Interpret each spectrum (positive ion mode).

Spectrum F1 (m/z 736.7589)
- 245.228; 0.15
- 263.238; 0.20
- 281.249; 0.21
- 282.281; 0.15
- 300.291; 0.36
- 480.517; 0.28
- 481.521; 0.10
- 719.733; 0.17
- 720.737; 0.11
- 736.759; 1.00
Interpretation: Formula only (level 4): C48H97NO3, [M+H]+. It comes off at 15.6 min.
Peak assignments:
  245.228: C18H29+
  263.238: C18H31O+
  281.249: C18H33O2+
  282.281: C18H36NO+
  300.291: C18H38NO2+
  480.517: C32H66NO+
  719.733: C48H95O3+ (NH3 lost)
  736.759: C48H98NO3+ (precursor)

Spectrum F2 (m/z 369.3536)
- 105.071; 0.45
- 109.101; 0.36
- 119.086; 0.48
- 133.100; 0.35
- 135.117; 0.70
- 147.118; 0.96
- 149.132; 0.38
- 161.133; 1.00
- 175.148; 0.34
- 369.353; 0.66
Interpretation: The ion is C27H45+. Likely class: Steroids and steroid derivatives. Confidence 1.00. It comes off at 15.8 min.
Peak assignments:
  105.071: C8H9+
  109.101: C8H13+
  119.086: C9H11+
  135.117: C10H15+
  147.118: C11H15+
  161.133: C12H17+
  175.148: C13H19+
  369.353: C27H45+ (precursor)

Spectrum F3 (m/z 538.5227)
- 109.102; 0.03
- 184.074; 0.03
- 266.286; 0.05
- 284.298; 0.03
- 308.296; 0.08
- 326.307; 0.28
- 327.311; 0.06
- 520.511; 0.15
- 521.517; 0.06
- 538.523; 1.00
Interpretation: Likely formula C34H69NO4 ([M+H-H2O]+, ion C34H68NO3+). Likely class: Sphingolipids. Confidence 0.95. It comes off at 15.5 min.
Peak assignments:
  109.102: C8H13+
  266.286: C18H36N+
  308.296: C20H38NO+
  326.307: C20H40NO2+
  520.511: C34H66NO2+ (H2O lost)
  538.523: C34H68NO3+ (precursor)

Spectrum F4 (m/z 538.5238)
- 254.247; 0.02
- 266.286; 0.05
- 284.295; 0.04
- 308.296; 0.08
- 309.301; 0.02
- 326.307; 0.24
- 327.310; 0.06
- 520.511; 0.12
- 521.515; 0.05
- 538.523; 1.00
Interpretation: The ion is C34H68NO3+. Likely class: Sphingolipids. Confidence 1.00. It comes off at 15.4 min.
Peak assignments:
  254.247: C16H32NO+
  266.286: C18H36N+
  284.295: C18H38NO+
  308.296: C20H38NO+
  326.307: C20H40NO2+
  520.511: C34H66NO2+ (H2O lost)
  538.523: C34H68NO3+ (precursor)

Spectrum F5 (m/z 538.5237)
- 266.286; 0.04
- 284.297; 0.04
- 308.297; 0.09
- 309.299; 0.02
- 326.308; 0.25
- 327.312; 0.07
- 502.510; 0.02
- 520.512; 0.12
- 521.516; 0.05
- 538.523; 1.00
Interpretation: The ion is C34H68NO3+. Confidence 1.00. It comes off at 15.4 min.
Peak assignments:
  266.286: C18H36N+
  284.297: C18H38NO+
  308.297: C20H38NO+
  326.308: C20H40NO2+
  520.512: C34H66NO2+ (H2O lost)
  538.523: C34H68NO3+ (precursor)

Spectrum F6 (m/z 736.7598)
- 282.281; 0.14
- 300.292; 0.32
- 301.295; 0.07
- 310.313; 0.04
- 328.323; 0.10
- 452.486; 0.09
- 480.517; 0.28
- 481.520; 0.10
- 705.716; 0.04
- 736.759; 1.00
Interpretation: Tentative composition C48H98NO3+. Confidence 0.51. It comes off at 15.4 min.
Peak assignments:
  282.281: C18H36NO+
  300.292: C18H38NO2+
  310.313: C20H40NO+
  328.323: C20H42NO2+
  452.486: C30H62NO+
  480.517: C32H66NO+
  705.716: C47H93O3+ (CH5N lost)
  736.759: C48H98NO3+ (precursor)

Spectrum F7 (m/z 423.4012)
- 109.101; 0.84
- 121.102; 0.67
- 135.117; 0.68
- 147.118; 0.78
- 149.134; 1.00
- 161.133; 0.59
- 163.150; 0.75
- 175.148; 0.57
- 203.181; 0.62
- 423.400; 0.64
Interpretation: The ion is C31H51+. Confidence 0.92. It comes off at 15.4 min.
Peak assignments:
  109.101: C8H13+
  121.102: C9H13+
  135.117: C10H15+
  147.118: C11H15+
  149.134: C11H17+
  161.133: C12H17+
  163.150: C12H19+
  175.148: C13H19+
  203.181: C15H23+
  423.400: C31H51+ (precursor)

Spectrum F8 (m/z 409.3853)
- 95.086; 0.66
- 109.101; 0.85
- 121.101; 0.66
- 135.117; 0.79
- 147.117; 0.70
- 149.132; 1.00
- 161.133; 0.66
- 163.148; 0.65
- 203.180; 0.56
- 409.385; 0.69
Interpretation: The ion is C30H49+. Confidence 1.00. It comes off at 15.7 min.
Peak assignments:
  95.086: C7H11+
  109.101: C8H13+
  121.101: C9H13+
  135.117: C10H15+
  147.117: C11H15+
  149.132: C11H17+
  161.133: C12H17+
  163.148: C12H19+
  203.180: C15H23+
  409.385: C30H49+ (precursor)

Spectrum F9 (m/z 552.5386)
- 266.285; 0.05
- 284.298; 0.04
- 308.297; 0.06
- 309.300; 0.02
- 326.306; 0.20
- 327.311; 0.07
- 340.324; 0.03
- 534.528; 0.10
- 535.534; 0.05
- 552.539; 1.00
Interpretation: Lipid Cer 35:0;O3 (C35H71NO4, [M+H-H2O]+); chains and positions are not fixed. Confidence 0.91. It comes off at 15.5 min.
Peak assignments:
  266.285: C18H36N+
  308.297: C20H38NO+
  326.306: C20H40NO2+
  340.324: C21H42NO2+
  534.528: C35H68NO2+ (H2O lost)
  552.539: C35H70NO3+ (precursor)

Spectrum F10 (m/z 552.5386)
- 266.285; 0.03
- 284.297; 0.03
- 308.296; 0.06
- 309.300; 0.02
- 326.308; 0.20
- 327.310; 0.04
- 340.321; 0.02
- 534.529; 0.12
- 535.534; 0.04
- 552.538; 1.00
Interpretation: Lipid Cer 35:0;O3 (C35H71NO4, [M+H-H2O]+); chains and positions are not fixed. Confidence 0.91. It comes off at 15.5 min.
Peak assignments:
  266.285: C18H36N+
  284.297: C18H38NO+
  308.296: C20H38NO+
  326.308: C20H40NO2+
  340.321: C21H42NO2+
  534.529: C35H68NO2+ (H2O lost)
  552.538: C35H70NO3+ (precursor)

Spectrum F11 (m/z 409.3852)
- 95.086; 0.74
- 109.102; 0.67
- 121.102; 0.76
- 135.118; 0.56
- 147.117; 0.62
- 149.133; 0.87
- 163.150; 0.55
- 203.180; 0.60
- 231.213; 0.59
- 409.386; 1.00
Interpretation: The ion is C30H49+. Confidence 1.00. It comes off at 15.7 min.
Peak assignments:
  95.086: C7H11+
  109.102: C8H13+
  121.102: C9H13+
  135.118: C10H15+
  147.117: C11H15+
  149.133: C11H17+
  163.150: C12H19+
  203.180: C15H23+
  231.213: C17H27+
  409.386: C30H49+ (precursor)

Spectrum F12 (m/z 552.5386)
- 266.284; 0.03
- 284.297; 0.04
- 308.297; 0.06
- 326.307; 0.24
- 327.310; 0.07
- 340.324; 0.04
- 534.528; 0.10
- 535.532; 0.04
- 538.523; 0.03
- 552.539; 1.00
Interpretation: Lipid Cer 35:0;O3 (C35H71NO4, [M+H-H2O]+); chains and positions are not fixed. Confidence 0.91. It comes off at 15.4 min.
Peak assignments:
  266.284: C18H36N+
  284.297: C18H38NO+
  308.297: C20H38NO+
  326.307: C20H40NO2+
  340.324: C21H42NO2+
  534.528: C35H68NO2+ (H2O lost)
  538.523: C34H68NO3+ (CH2 lost)
  552.539: C35H70NO3+ (precursor)

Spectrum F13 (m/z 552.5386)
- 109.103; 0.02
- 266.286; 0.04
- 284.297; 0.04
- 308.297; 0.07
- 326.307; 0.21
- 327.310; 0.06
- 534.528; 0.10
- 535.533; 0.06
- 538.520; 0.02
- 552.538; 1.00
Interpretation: Lipid Cer 35:0;O3 (C35H71NO4, [M+H-H2O]+); chains and positions are not fixed. Confidence 0.91. It comes off at 15.5 min.
Peak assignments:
  266.286: C18H36N+
  284.297: C18H38NO+
  308.297: C20H38NO+
  326.307: C20H40NO2+
  534.528: C35H68NO2+ (H2O lost)
  538.520: C34H68NO3+ (CH2 lost)
  552.538: C35H70NO3+ (precursor)

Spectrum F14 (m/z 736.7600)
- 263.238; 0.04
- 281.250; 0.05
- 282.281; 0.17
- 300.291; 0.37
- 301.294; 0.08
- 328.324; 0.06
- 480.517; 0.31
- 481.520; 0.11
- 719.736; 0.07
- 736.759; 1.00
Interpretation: Tentative composition C48H98NO3+. Confidence 0.51. It comes off at 15.5 min.
Peak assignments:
  263.238: C18H31O+
  281.250: C18H33O2+
  282.281: C18H36NO+
  300.291: C18H38NO2+
  328.324: C20H42NO2+
  480.517: C32H66NO+
  736.759: C48H98NO3+ (precursor)

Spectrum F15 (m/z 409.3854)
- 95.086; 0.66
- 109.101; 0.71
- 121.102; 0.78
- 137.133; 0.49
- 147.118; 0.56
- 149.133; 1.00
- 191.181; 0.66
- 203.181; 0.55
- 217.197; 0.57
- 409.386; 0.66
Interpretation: The ion is C30H49+. Confidence 1.00. It comes off at 15.5 min.
Peak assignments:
  95.086: C7H11+
  109.101: C8H13+
  121.102: C9H13+
  137.133: C10H17+
  147.118: C11H15+
  149.133: C11H17+
  191.181: C14H23+
  203.181: C15H23+
  217.197: C16H25+
  409.386: C30H49+ (precursor)

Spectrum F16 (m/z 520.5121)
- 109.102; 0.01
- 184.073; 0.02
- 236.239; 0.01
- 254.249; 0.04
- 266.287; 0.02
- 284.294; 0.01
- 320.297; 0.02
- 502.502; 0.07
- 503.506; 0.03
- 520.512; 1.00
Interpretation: The ion is best explained as C34H66NO2+. It comes off at 15.4 min.
Peak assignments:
  109.102: C8H13+
  236.239: C16H30N+
  254.249: C16H32NO+
  266.287: C18H36N+
  284.294: C18H38NO+
  320.297: C21H38NO+
  502.502: C34H64NO+ (H2O lost)
  520.512: C34H66NO2+ (precursor)

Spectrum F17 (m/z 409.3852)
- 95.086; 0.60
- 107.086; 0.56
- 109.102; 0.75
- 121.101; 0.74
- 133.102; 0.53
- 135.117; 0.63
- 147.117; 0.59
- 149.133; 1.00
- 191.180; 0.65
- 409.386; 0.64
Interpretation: The ion is C30H49+. Confidence 1.00. It comes off at 15.6 min.
Peak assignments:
  95.086: C7H11+
  107.086: C8H11+
  109.102: C8H13+
  121.101: C9H13+
  133.102: C10H13+
  135.117: C10H15+
  147.117: C11H15+
  149.133: C11H17+
  191.180: C14H23+
  409.386: C30H49+ (precursor)

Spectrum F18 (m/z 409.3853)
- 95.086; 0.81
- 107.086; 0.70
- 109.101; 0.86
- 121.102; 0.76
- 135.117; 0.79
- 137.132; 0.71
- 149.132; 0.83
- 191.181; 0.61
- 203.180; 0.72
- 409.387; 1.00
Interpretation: The ion is C30H49+. Confidence 1.00. It comes off at 15.5 min.
Peak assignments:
  95.086: C7H11+
  107.086: C8H11+
  109.101: C8H13+
  121.102: C9H13+
  135.117: C10H15+
  137.132: C10H17+
  149.132: C11H17+
  191.181: C14H23+
  203.180: C15H23+
  409.387: C30H49+ (precursor)

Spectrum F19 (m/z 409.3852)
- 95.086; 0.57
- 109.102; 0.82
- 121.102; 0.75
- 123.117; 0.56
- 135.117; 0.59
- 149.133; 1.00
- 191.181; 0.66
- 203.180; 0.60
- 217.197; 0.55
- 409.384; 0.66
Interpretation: The ion is C30H49+. Confidence 1.00. It comes off at 15.6 min.
Peak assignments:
  95.086: C7H11+
  109.102: C8H13+
  121.102: C9H13+
  123.117: C9H15+
  135.117: C10H15+
  149.133: C11H17+
  191.181: C14H23+
  203.180: C15H23+
  409.384: C30H49+ (precursor)

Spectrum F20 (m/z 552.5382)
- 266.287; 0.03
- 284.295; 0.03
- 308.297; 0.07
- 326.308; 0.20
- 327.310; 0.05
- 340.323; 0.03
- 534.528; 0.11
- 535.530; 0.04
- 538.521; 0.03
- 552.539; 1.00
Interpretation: Lipid Cer 35:0;O3 (C35H71NO4, [M+H-H2O]+); chains and positions are not fixed. Confidence 0.91. It comes off at 15.5 min.
Peak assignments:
  284.295: C18H38NO+
  308.297: C20H38NO+
  326.308: C20H40NO2+
  340.323: C21H42NO2+
  534.528: C35H68NO2+ (H2O lost)
  538.521: C34H68NO3+ (CH2 lost)
  552.539: C35H70NO3+ (precursor)

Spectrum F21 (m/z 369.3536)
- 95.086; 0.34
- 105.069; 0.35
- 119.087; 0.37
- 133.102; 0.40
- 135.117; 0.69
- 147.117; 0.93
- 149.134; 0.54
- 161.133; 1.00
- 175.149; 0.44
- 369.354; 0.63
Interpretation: The ion is C27H45+. Likely class: Steroids and steroid derivatives. Confidence 1.00. It comes off at 15.6 min.
Peak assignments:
  95.086: C7H11+
  105.069: C8H9+
  119.087: C9H11+
  133.102: C10H13+
  135.117: C10H15+
  147.117: C11H15+
  149.134: C11H17+
  161.133: C12H17+
  175.149: C13H19+
  369.354: C27H45+ (precursor)

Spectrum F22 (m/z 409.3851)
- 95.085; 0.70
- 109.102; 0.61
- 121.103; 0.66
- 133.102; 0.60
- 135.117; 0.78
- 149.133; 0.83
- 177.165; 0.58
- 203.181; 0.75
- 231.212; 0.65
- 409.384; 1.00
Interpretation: The ion is C30H49+. Confidence 1.00. It comes off at 15.8 min.
Peak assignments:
  95.085: C7H11+
  109.102: C8H13+
  121.103: C9H13+
  133.102: C10H13+
  135.117: C10H15+
  149.133: C11H17+
  177.165: C13H21+
  203.181: C15H23+
  231.212: C17H27+
  409.384: C30H49+ (precursor)

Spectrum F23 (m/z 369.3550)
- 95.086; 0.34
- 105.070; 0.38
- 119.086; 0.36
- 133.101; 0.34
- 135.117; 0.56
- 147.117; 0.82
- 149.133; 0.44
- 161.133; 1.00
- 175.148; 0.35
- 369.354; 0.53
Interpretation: The ion is C27H45+. Likely class: Steroids and steroid derivatives. Confidence 1.00. It comes off at 15.7 min.
Peak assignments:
  95.086: C7H11+
  105.070: C8H9+
  119.086: C9H11+
  133.101: C10H13+
  135.117: C10H15+
  147.117: C11H15+
  149.133: C11H17+
  161.133: C12H17+
  175.148: C13H19+
  369.354: C27H45+ (precursor)

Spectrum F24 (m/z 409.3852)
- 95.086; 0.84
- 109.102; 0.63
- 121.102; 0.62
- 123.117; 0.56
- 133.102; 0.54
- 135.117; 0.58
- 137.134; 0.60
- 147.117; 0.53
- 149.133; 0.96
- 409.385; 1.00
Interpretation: The ion is C30H49+. Confidence 1.00. It comes off at 15.5 min.
Peak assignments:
  95.086: C7H11+
  109.102: C8H13+
  121.102: C9H13+
  123.117: C9H15+
  133.102: C10H13+
  135.117: C10H15+
  137.134: C10H17+
  147.117: C11H15+
  149.133: C11H17+
  409.385: C30H49+ (precursor)

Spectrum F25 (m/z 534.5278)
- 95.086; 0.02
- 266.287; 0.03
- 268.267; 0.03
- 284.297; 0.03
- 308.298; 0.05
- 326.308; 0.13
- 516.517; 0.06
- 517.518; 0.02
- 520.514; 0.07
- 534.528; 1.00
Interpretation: The ion is C35H68NO2+. Likely class: Sphingolipids. Confidence 0.95. It comes off at 15.5 min.
Peak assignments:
  95.086: C7H11+
  284.297: C18H38NO+
  308.298: C20H38NO+
  326.308: C20H40NO2+
  516.517: C35H66NO+ (H2O lost)
  534.528: C35H68NO2+ (precursor)

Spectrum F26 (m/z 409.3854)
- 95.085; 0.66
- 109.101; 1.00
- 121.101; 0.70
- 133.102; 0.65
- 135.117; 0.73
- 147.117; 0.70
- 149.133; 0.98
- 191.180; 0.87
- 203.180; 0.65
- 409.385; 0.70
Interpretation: The ion is C30H49+. Confidence 1.00. It comes off at 15.6 min.
Peak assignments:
  95.085: C7H11+
  109.101: C8H13+
  121.101: C9H13+
  133.102: C10H13+
  135.117: C10H15+
  147.117: C11H15+
  149.133: C11H17+
  191.180: C14H23+
  203.180: C15H23+
  409.385: C30H49+ (precursor)

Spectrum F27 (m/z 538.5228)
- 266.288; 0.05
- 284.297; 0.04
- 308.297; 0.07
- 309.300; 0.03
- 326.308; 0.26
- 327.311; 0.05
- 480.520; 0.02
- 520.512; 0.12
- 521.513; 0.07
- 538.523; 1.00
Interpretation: Likely formula C34H69NO4 ([M+H-H2O]+, ion C34H68NO3+). Likely class: Sphingolipids. Confidence 0.97. It comes off at 15.5 min.
Peak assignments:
  284.297: C18H38NO+
  308.297: C20H38NO+
  326.308: C20H40NO2+
  520.512: C34H66NO2+ (H2O lost)
  538.523: C34H68NO3+ (precursor)

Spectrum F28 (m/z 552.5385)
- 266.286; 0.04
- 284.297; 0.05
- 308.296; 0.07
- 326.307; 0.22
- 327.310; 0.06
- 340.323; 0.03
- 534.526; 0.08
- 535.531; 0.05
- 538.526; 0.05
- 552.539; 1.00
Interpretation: Lipid Cer 35:0;O3 (C35H71NO4, [M+H-H2O]+); chains and positions are not fixed. Confidence 0.91. It comes off at 15.4 min.
Peak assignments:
  266.286: C18H36N+
  284.297: C18H38NO+
  308.296: C20H38NO+
  326.307: C20H40NO2+
  340.323: C21H42NO2+
  534.526: C35H68NO2+ (H2O lost)
  552.539: C35H70NO3+ (precursor)

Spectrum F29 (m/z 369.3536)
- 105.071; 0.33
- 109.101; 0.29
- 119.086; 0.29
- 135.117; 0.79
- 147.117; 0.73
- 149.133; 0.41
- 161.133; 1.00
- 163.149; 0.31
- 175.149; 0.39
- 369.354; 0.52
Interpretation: The ion is C27H45+. Likely class: Steroids and steroid derivatives. Confidence 1.00. It comes off at 15.7 min.
Peak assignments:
  105.071: C8H9+
  109.101: C8H13+
  119.086: C9H11+
  135.117: C10H15+
  147.117: C11H15+
  149.133: C11H17+
  161.133: C12H17+
  163.149: C12H19+
  175.149: C13H19+
  369.354: C27H45+ (precursor)

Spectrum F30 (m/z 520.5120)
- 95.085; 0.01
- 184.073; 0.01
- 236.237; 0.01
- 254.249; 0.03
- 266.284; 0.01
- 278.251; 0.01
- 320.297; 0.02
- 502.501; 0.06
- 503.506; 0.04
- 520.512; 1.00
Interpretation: The ion is C34H66NO2+. Confidence 0.97. It comes off at 15.4 min.
Peak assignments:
  95.085: C7H11+
  236.237: C16H30N+
  254.249: C16H32NO+
  266.284: C18H36N+
  320.297: C21H38NO+
  502.501: C34H64NO+ (H2O lost)
  520.512: C34H66NO2+ (precursor)

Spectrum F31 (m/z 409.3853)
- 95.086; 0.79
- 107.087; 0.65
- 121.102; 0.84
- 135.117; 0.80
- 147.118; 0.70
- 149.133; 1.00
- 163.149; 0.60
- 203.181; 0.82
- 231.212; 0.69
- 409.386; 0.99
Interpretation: The ion is C30H49+. Confidence 1.00. It comes off at 15.4 min.
Peak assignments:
  95.086: C7H11+
  107.087: C8H11+
  121.102: C9H13+
  135.117: C10H15+
  147.118: C11H15+
  149.133: C11H17+
  163.149: C12H19+
  203.181: C15H23+
  231.212: C17H27+
  409.386: C30H49+ (precursor)

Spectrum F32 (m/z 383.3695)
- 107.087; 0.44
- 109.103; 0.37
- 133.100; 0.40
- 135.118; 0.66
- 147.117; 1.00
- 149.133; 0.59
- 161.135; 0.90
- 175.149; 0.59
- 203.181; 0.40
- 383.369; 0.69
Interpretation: The ion is C28H47+. Likely class: Steroids and steroid derivatives. Confidence 1.00. It comes off at 15.5 min.
Peak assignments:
  107.087: C8H11+
  109.103: C8H13+
  135.118: C10H15+
  147.117: C11H15+
  149.133: C11H17+
  175.149: C13H19+
  203.181: C15H23+
  383.369: C28H47+ (precursor)
Chance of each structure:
  Campesterol, CC(C)C(C)CCC(C)C1CCC2C3CC=C4CC(O)CCC4(C)C3CCC12C as [M+H-H2O]+ 30%
  6alpha-hydroxycampestanol, CC(C)C(C)CCC(C)C1CCC2C3CC(O)C4CC(O)CCC4(C)C3CCC12C as [M+H-2H2O]+ 4%
  other 66%

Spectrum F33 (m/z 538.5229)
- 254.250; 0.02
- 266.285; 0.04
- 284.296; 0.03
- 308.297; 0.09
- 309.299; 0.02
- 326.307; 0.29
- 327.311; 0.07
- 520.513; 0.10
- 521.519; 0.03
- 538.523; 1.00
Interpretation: Likely formula C34H69NO4 ([M+H-H2O]+, ion C34H68NO3+). Likely class: Sphingolipids. Confidence 0.96. It comes off at 15.5 min.
Peak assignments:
  254.250: C16H32NO+
  266.285: C18H36N+
  284.296: C18H38NO+
  308.297: C20H38NO+
  326.307: C20H40NO2+
  520.513: C34H66NO2+ (H2O lost)
  538.523: C34H68NO3+ (precursor)

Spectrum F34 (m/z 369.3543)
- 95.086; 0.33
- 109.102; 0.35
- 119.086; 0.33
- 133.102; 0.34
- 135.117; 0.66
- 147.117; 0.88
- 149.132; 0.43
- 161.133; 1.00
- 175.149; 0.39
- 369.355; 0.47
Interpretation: The ion is C27H45+. Likely class: Steroids and steroid derivatives. Confidence 1.00. It comes off at 15.6 min.
Peak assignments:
  95.086: C7H11+
  109.102: C8H13+
  119.086: C9H11+
  133.102: C10H13+
  135.117: C10H15+
  147.117: C11H15+
  149.132: C11H17+
  161.133: C12H17+
  175.149: C13H19+
  369.355: C27H45+ (precursor)

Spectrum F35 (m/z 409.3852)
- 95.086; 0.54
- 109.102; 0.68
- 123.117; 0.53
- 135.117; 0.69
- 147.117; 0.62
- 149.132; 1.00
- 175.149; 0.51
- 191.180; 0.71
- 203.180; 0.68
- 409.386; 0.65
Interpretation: The ion is C30H49+. Confidence 1.00. It comes off at 15.6 min.
Peak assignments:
  95.086: C7H11+
  109.102: C8H13+
  123.117: C9H15+
  135.117: C10H15+
  147.117: C11H15+
  149.132: C11H17+
  175.149: C13H19+
  191.180: C14H23+
  203.180: C15H23+
  409.386: C30H49+ (precursor)

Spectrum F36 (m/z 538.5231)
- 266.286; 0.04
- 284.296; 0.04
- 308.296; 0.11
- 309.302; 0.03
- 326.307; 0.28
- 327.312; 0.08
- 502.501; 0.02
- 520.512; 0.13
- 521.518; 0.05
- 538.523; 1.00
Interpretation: The ion is C34H68NO3+. Likely class: Sphingolipids. Confidence 1.00. It comes off at 15.4 min.
Peak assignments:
  266.286: C18H36N+
  284.296: C18H38NO+
  308.296: C20H38NO+
  326.307: C20H40NO2+
  502.501: C34H64NO+ (2 H2O lost)
  520.512: C34H66NO2+ (H2O lost)
  538.523: C34H68NO3+ (precursor)

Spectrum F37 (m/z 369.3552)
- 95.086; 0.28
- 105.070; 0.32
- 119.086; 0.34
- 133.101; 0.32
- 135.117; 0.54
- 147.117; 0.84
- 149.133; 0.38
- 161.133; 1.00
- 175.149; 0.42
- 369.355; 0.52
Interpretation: The ion is C27H45+. Likely class: Steroids and steroid derivatives. Confidence 1.00. It comes off at 15.7 min.
Peak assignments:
  95.086: C7H11+
  105.070: C8H9+
  119.086: C9H11+
  133.101: C10H13+
  135.117: C10H15+
  147.117: C11H15+
  149.133: C11H17+
  161.133: C12H17+
  175.149: C13H19+
  369.355: C27H45+ (precursor)

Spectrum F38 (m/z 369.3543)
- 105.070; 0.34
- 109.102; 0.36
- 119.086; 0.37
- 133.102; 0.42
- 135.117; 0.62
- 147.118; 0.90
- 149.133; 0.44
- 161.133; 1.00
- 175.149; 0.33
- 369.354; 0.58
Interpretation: The ion is C27H45+. Likely class: Steroids and steroid derivatives. Confidence 1.00. It comes off at 15.7 min.
Peak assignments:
  105.070: C8H9+
  109.102: C8H13+
  119.086: C9H11+
  133.102: C10H13+
  135.117: C10H15+
  147.118: C11H15+
  149.133: C11H17+
  161.133: C12H17+
  175.149: C13H19+
  369.354: C27H45+ (precursor)

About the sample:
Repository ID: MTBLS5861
